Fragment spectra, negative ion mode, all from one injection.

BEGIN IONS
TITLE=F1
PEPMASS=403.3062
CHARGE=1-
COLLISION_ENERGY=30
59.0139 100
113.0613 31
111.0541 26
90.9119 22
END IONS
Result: The ion is C22H43O6-. It comes off at 5.4 min.
Peaks: 59.0139 = C2H3O2-; 113.0613 = C6H9O2-

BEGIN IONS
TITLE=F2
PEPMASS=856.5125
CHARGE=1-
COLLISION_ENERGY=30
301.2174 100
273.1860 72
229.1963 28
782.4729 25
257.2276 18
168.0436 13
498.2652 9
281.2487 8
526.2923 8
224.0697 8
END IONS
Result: Level 3: PC 18:5_20:5 | C46H72NO8P | [M+CH3COO]-. It comes off at 5.5 min.
Peaks: 168.0436 = C4H11NO4P-; 224.0697 = C7H15NO5P-; 229.1963 = C17H25-; 257.2276 = C19H29-; 273.1860 = C18H25O2-; 281.2487 = C18H33O2-; 301.2174 = C20H29O2-

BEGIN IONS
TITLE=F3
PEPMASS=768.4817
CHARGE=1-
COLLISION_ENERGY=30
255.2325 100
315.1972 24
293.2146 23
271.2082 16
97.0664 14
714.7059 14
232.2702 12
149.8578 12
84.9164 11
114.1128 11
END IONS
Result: Ion C41H71NO10P-, likely [M-H]- of C41H72NO10P; structure open. It comes off at 5.7 min.
Structure candidates for C41H72NO10P [M-H]-, most likely first: CCCCCCCCCCCCCCCC(=O)OCC(COP(=O)(O)OCCN)OC(=O)CCCC=CCC1C=CC(=O)C1C=CC(O)CCCCC (19%); other (81%)
Peaks: 97.0664 = C6H9O-; 255.2325 = C16H31O2-; 293.2146 = C21H27N-•; 315.1972 = C20H27O3-

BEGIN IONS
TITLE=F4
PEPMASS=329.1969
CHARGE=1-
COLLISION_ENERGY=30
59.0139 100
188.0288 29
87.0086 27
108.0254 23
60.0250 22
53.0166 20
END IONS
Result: The ion is C17H29O6-. This ion alone may not settle the call. It comes off at 6.0 min.
Peaks: 59.0139 = C2H3O2-; 87.0086 = C3H3O3-

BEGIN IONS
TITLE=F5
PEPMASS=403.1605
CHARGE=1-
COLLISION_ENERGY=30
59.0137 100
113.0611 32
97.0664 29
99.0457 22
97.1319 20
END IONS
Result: The ion is C18H27O10-. It comes off at 6.2 min.
Peaks: 59.0137 = C2H3O2-; 97.0664 = C6H9O-; 99.0457 = C5H7O2-; 113.0611 = C6H9O2-

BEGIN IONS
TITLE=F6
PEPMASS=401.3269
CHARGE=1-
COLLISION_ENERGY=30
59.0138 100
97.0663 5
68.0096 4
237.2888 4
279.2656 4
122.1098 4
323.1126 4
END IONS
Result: The ion is C23H45O5-. It comes off at 6.3 min.
Peaks: 59.0138 = C2H3O2-; 97.0663 = C6H9O-

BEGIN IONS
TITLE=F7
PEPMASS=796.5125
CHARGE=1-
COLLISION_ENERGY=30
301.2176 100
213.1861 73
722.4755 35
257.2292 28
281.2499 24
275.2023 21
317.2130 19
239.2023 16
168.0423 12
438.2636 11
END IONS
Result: [M+CH3COO]- of PC 13:0_20:5, C41H72NO8P (rule-based lipid annotation). It comes off at 6.4 min.
Peaks: 168.0423 = C4H11NO4P-; 213.1861 = C13H25O2-; 239.2023 = C15H27O2-; 275.2023 = C18H27O2-; 301.2176 = C20H29O2-; 317.2130 = C20H29O3-; 438.2636 = C20H41NO7P-; 722.4755 = C40H69NO8P- (C3H6O2 lost)

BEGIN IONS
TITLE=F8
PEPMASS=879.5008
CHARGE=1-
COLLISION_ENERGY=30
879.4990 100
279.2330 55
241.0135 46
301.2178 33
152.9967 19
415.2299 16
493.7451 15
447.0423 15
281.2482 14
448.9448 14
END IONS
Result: Ion C47H76O13P-, likely [M-H]- of C47H77O13P; structure open. Class: Glycerophospholipids. It comes off at 6.4 min.
Peaks: 152.9967 = C3H6O5P-; 279.2330 = C18H31O2-; 281.2482 = C18H33O2-; 301.2178 = C20H29O2-; 879.4990 = C47H76O13P- (precursor)

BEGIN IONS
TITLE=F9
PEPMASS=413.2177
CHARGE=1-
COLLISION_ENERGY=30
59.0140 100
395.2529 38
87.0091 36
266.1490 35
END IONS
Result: The ion is C21H33O8-. It comes off at 6.6 min.
Peaks: 59.0140 = C2H3O2-; 87.0091 = C3H3O3-

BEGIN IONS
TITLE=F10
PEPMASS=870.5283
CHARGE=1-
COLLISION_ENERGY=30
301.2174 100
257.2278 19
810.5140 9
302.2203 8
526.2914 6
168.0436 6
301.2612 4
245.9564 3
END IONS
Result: Level 3: C48H76NO8P | [M+HCOO]- | PC 20:5_20:5 or isomer. Compound class: phosphatidylcholine. It comes off at 6.6 min.
Peaks: 168.0436 = C4H11NO4P-; 257.2278 = C19H29-; 301.2174 = C20H29O2-

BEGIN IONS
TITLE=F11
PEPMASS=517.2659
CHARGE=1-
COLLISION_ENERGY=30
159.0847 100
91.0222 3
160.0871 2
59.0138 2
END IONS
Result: Precursor ion composition C26H45O6S2-; no structure assigned. It comes off at 6.8 min.
Peaks: 159.0847 = C8H15OS-

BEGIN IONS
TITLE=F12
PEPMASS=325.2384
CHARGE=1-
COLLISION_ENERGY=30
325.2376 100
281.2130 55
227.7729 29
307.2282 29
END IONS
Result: The ion is C19H33O4-. It comes off at 7.1 min.
Peaks: 281.2130 = C17H29O3- (C2H4O lost); 307.2282 = C19H31O3- (H2O lost); 325.2376 = C19H33O4- (precursor)

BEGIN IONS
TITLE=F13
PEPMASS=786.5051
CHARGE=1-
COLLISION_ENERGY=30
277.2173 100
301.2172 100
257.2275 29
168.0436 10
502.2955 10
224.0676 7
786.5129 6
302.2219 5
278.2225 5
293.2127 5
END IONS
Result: Ion C45H73NO8P-, likely [M-H]- of C45H74NO8P; structure open. Class: Glycerophospholipids. It comes off at 7.1 min.
Structure candidates for C45H74NO8P [M-H]-, most likely first: CCC=CCC=CCC=CCC=CCC=CCCCC(=O)OC(COC(=O)CCCCC=CCC=CCC=CCCCCC)COP(=O)(O)OCCN(C)C (18%); CCC=CCC=CCC=CCC=CCC=CCCCC(=O)OCC(COP(=O)(O)OCCN(C)C)OC(=O)CCCCCCCC=CCC=CCC=CCC (17%); other (65%)
Peaks: 168.0436 = C4H11NO4P-; 257.2275 = C19H29-; 277.2173 = C18H29O2-; 293.2127 = C18H29O3-; 301.2172 = C20H29O2-; 786.5129 = C45H73NO8P- (precursor)

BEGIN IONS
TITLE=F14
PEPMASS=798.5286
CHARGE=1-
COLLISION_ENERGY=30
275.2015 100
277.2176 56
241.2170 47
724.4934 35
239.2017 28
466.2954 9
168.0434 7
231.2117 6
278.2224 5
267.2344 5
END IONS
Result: phosphatidylcholine; PC 33:4; C41H74NO8P; [M+CH3COO]-. Sum composition; the individual chains are not resolved. It comes off at 7.5 min.
Peaks: 168.0434 = C4H11NO4P-; 231.2117 = C17H27-; 239.2017 = C15H27O2-; 241.2170 = C15H29O2-; 275.2015 = C18H27O2-; 277.2176 = C18H29O2-; 724.4934 = C40H71NO8P- (C3H6O2 lost)

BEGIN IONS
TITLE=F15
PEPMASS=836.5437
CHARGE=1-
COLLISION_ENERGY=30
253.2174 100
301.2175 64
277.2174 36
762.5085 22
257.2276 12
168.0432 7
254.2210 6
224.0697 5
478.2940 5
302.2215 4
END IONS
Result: [M+CH3COO]- of PC 36:6, C44H76NO8P (rule-based lipid annotation). It comes off at 7.6 min.
Peaks: 168.0432 = C4H11NO4P-; 224.0697 = C7H15NO5P-; 253.2174 = C16H29O2-; 257.2276 = C19H29-; 277.2174 = C18H29O2-; 301.2175 = C20H29O2-; 478.2940 = C23H45NO7P-; 762.5085 = C43H73NO8P- (C3H6O2 lost)

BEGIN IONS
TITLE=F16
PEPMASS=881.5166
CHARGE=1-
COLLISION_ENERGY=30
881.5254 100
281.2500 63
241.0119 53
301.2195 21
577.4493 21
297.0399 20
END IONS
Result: Not annotated. It comes off at 7.6 min.

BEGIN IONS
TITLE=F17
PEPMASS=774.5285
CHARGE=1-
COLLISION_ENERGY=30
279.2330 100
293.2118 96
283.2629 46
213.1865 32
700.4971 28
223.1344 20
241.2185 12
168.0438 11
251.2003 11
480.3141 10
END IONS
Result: The ion is C41H77NO10P-. Class: Glycerophospholipids. It comes off at 7.7 min.
Peaks: 168.0438 = C4H11NO4P-; 213.1865 = C13H25O2-; 223.1344 = C13H19O3-; 279.2330 = C18H31O2-; 293.2118 = C18H29O3-

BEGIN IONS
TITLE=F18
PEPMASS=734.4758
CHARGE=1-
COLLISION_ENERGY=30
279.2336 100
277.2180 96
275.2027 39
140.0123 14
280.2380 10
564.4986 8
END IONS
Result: phosphatidylethanolamine; PE 36:6; C41H70NO8P; [M-H]-. Only the total of carbons and double bonds is known. It comes off at 7.8 min.
Peaks: 140.0123 = C2H7NO4P-; 275.2027 = C18H27O2-; 277.2180 = C18H29O2-; 279.2336 = C18H31O2-; 564.4986 = C35H66NO4-

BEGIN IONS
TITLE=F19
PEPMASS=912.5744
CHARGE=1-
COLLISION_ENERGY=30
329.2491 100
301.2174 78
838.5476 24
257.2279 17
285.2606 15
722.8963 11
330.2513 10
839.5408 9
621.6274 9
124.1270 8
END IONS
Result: Ion C52H83NO10P-, likely [M+CH3COO]- of C50H80NO8P; structure open. Class: Glycerophospholipids. It comes off at 7.8 min.
Peaks: 257.2279 = C19H29-; 301.2174 = C20H29O2-; 329.2491 = C22H33O2-

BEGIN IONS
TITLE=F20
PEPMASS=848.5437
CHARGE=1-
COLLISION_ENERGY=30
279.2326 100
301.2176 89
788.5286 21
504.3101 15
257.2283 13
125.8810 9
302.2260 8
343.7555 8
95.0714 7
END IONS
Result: Ion C47H79NO10P-, likely [M+HCOO]- of C46H78NO8P; structure open. It comes off at 8.0 min.
Peaks: 257.2283 = C19H29-; 279.2326 = C18H31O2-; 301.2176 = C20H29O2-; 504.3101 = C25H47NO7P-

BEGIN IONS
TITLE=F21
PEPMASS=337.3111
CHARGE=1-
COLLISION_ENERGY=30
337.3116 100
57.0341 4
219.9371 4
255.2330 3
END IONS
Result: The ion is C22H41O2-. It comes off at 8.1 min.
Peaks: 57.0341 = C3H5O-; 255.2330 = C16H31O2- (C6H10 lost); 337.3116 = C22H41O2- (precursor)

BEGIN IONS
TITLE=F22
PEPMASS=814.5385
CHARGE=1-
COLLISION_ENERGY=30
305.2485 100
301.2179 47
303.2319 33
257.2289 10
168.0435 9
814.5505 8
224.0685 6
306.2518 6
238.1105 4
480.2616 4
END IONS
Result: Ion C47H77NO8P-, likely [M-H]- of C47H78NO8P; structure open. Class: Glycerophospholipids. It comes off at 8.8 min.
Structure candidates for C47H78NO8P [M-H]-, most likely first: CCC=CCC=CCC=CCC=CCC=CCCCC(=O)OC(COC(=O)CCCCCCC=CCC=CCC=CCCCCC)COP(=O)(O)OCCN(C)C (44%); other (56%)
Peaks: 168.0435 = C4H11NO4P-; 224.0685 = C7H15NO5P-; 301.2179 = C20H29O2-; 305.2485 = C20H33O2-

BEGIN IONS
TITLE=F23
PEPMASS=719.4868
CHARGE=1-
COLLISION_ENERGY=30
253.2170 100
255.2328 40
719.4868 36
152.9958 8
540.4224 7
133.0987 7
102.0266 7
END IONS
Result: Lipid: PG 16:0_16:1 (C38H73O10P, [M-H]-). It comes off at 8.8 min.
Peaks: 152.9958 = C3H6O5P-; 253.2170 = C16H29O2-; 255.2328 = C16H31O2-; 719.4868 = C38H72O10P- (precursor)

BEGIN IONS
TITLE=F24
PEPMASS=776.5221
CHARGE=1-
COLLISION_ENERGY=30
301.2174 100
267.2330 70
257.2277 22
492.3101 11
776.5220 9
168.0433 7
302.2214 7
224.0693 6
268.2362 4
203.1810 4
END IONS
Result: Ion C44H75NO8P-, likely [M-H]- of C44H76NO8P; structure open. Class: Glycerophospholipids. It comes off at 8.9 min.
Structure candidates for C44H76NO8P [M-H]-, most likely first: CCC=CCC=CCC=CCC=CCC=CCCCC(=O)OC(COC(=O)CCCCCCCC=CCCCCCCC)COP(=O)(O)OCCN(C)C (in silico) (13%); CCC=CCC=CCC=CCC=CCC=CCCCC(=O)OCC(COP(=O)(O)OCCN(C)C)OC(=O)CCCCCCCC=CCCCCCCC (in silico) (3%); other (84%)
Peaks: 168.0433 = C4H11NO4P-; 224.0693 = C7H15NO5P-; 257.2277 = C19H29-; 267.2330 = C17H31O2-; 301.2174 = C20H29O2-; 492.3101 = C24H47NO7P-; 776.5220 = C44H75NO8P- (precursor)

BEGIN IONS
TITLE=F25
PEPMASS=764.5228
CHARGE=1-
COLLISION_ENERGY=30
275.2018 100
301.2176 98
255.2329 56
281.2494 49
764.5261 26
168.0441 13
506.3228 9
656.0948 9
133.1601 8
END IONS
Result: Ion C43H75NO8P-, likely [M-H]- of C43H76NO8P; structure open. Class: Glycerophospholipids. It comes off at 9.1 min.
Structure candidates for C43H76NO8P [M-H]-, most likely first: CCC=CCC=CCC=CCC=CCCCCC(=O)OC(COC(=O)CCCCCCCCCC=CCCCCCC)COP(=O)(O)OCCN(C)C (30%); other (70%)
Peaks: 168.0441 = C4H11NO4P-; 255.2329 = C16H31O2-; 275.2018 = C18H27O2-; 281.2494 = C18H33O2-; 301.2176 = C20H29O2-; 764.5261 = C43H75NO8P- (precursor)

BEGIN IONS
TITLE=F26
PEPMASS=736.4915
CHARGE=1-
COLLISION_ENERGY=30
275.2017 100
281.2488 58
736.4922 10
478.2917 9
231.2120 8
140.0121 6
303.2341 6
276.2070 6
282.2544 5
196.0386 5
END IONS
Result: Head-group and chain ions give phosphatidylethanolamine: PE 18:1_18:4, C41H72NO8P, [M-H]-. It comes off at 9.3 min.
Peaks: 140.0121 = C2H7NO4P-; 196.0386 = C5H11NO5P-; 231.2120 = C17H27-; 275.2017 = C18H27O2-; 281.2488 = C18H33O2-; 736.4922 = C41H71NO8P- (precursor)

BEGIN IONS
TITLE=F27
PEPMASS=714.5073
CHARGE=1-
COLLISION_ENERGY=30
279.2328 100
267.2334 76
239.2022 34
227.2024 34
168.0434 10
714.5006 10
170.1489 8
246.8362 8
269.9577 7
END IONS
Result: The ion is C39H73NO8P-. Class: Glycerophospholipids. It comes off at 9.3 min.
Peaks: 168.0434 = C4H11NO4P-; 227.2024 = C14H27O2-; 239.2022 = C15H27O2-; 267.2334 = C17H31O2-; 279.2328 = C18H31O2-; 714.5006 = C39H73NO8P- (precursor)

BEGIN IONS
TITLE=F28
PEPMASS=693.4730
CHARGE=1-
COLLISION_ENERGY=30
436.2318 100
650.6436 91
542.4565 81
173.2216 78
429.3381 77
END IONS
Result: Not annotated. It comes off at 9.6 min.

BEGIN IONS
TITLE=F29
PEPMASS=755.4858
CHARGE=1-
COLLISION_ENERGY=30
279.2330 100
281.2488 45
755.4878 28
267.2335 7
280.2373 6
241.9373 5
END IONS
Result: Ion formula probably C41H72O10P-. It comes off at 9.8 min.
Peaks: 267.2335 = C17H31O2-; 279.2330 = C18H31O2-; 281.2488 = C18H33O2-; 755.4878 = C41H72O10P- (precursor)

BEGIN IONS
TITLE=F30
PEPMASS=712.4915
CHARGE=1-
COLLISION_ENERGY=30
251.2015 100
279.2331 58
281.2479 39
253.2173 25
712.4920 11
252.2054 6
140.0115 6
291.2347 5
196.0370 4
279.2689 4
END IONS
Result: Level 3: PE 34:3 | C39H72NO8P | [M-H]-. Only the total of carbons and double bonds is known. It comes off at 9.9 min.
Peaks: 140.0115 = C2H7NO4P-; 251.2015 = C16H27O2-; 253.2173 = C16H29O2-; 279.2331 = C18H31O2-; 281.2479 = C18H33O2-; 712.4920 = C39H71NO8P- (precursor)

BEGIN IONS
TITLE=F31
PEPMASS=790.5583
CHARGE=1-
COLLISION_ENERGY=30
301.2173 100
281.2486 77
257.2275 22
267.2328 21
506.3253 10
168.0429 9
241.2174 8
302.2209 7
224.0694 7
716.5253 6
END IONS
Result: The ion is C42H81NO10P-. Class: Glycerophospholipids. It comes off at 10.0 min.
Peaks: 168.0429 = C4H11NO4P-; 224.0694 = C7H15NO5P-; 241.2174 = C15H29O2-; 257.2275 = C19H29-; 267.2328 = C17H31O2-; 281.2486 = C18H33O2-; 301.2173 = C20H29O2-; 506.3253 = C25H49NO7P-; 716.5253 = C39H75NO8P- (C3H6O2 lost)

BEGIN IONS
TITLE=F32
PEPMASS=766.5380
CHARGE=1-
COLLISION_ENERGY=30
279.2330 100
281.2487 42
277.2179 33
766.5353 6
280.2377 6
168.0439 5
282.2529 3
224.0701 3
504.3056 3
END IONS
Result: Ion C43H77NO8P-, likely [M-H]- of C43H78NO8P; structure open. Class: Glycerophospholipids. It comes off at 10.0 min.
Structure candidates, most likely first: CCCCCC=CCC=CCCCCCCCC(=O)OCC(COP(=O)(O)OCCN(C)C)OC(=O)CCCCCCCC=CCC=CCCCCC as [M-H]- (30%); CCCCCC=CCC=CCCCCCCCC(=O)OCC(OC(=O)CCCCCCCC=CCC=CCCCCC)OP(=O)(O)OCC[N+](C)(C)C as [M-H]- (14%); other (56%)
Peaks: 168.0439 = C4H11NO4P-; 277.2179 = C18H29O2-; 279.2330 = C18H31O2-; 281.2487 = C18H33O2-; 766.5353 = C43H77NO8P- (precursor)

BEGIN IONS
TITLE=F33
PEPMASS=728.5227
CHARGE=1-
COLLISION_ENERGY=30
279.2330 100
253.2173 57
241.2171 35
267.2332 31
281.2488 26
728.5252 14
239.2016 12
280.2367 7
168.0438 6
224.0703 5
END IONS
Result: The ion is C40H75NO8P-. Class: Glycerophospholipids. It comes off at 10.1 min.
Peaks: 168.0438 = C4H11NO4P-; 224.0703 = C7H15NO5P-; 239.2016 = C15H27O2-; 241.2171 = C15H29O2-; 253.2173 = C16H29O2-; 267.2332 = C17H31O2-; 279.2330 = C18H31O2-; 281.2488 = C18H33O2-; 728.5252 = C40H75NO8P- (precursor)

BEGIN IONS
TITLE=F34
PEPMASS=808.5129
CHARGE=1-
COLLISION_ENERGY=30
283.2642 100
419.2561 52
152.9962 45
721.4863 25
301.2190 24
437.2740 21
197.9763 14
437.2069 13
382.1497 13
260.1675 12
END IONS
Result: The ion is C44H75NO10P-. Class: Glycerophospholipids. It comes off at 10.3 min.
Peaks: 152.9962 = C3H6O5P-; 283.2642 = C18H35O2-; 419.2561 = C21H40O6P-

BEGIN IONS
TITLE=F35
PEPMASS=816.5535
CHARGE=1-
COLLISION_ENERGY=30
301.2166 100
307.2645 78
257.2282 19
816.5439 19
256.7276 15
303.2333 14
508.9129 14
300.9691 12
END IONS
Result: Ion C47H79NO8P-, likely [M-H]- of C47H80NO8P; structure open. Class: Glycerophospholipids. It comes off at 10.4 min.
Structure candidates for C47H80NO8P [M-H]-, most likely first: CCC=CCC=CCC=CCC=CCC=CCCCC(=O)OC(COC(=O)CCCCCCCCCC=CCC=CCCCCC)COP(=O)(O)OCCN(C)C (45%); other (55%)
Peaks: 257.2282 = C19H29-; 301.2166 = C20H29O2-; 303.2333 = C20H31O2-; 307.2645 = C20H35O2-

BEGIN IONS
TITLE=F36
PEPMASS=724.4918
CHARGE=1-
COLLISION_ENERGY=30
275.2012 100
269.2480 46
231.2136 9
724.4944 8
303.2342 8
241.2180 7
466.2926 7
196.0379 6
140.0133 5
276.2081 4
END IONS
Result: Fragments are those of a phosphatidylethanolamine. Mass fits PE 17:0_18:4, C40H72NO8P, as [M-H]-. Chain lengths come from the fragments; sn-positions and double-bond positions are open. It comes off at 10.4 min.
Peaks: 196.0379 = C5H11NO5P-; 241.2180 = C15H29O2-; 269.2480 = C17H33O2-; 275.2012 = C18H27O2-; 466.2926 = C22H45NO7P-; 724.4944 = C40H71NO8P- (precursor)

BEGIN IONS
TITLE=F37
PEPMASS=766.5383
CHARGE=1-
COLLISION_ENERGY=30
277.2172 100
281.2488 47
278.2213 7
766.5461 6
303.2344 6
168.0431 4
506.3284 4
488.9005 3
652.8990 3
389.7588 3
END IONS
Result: Ion C43H77NO8P-, likely [M-H]- of C43H78NO8P; structure open. Class: Glycerophospholipids. It comes off at 10.5 min.
Structure candidates for C43H78NO8P [M-H]-, most likely first: CCC=CCC=CCC=CCCCCCCCC(=O)OCC(COP(=O)(O)OCCN(C)C)OC(=O)CCCCCCCCCC=CCCCCCC (18%); other (82%)
Peaks: 168.0431 = C4H11NO4P-; 277.2172 = C18H29O2-; 281.2488 = C18H33O2-; 766.5461 = C43H77NO8P- (precursor)

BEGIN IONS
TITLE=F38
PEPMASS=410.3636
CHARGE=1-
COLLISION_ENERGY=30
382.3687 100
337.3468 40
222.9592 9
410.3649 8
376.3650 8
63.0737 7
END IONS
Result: The ion is C25H48NO3-. It comes off at 10.7 min.
Peaks: 337.3468 = C23H45O- (C2H3NO2 lost); 382.3687 = C24H48NO2- (CO lost); 410.3649 = C25H48NO3- (precursor)

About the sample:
Organism: Caenorhabditis elegans
Mass spectrometer: Thermo Orbitrap ID-X Tribrid
Study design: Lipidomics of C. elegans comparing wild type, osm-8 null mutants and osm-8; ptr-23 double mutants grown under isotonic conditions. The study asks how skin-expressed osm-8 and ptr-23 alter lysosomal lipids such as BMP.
This injection: genotype: wild type; material: whole worms (day 1 adults); medium: NGM plates with OP50, 51 mM NaCl; method: negative mode lipidomics, C18; time: day 1 adult
Title: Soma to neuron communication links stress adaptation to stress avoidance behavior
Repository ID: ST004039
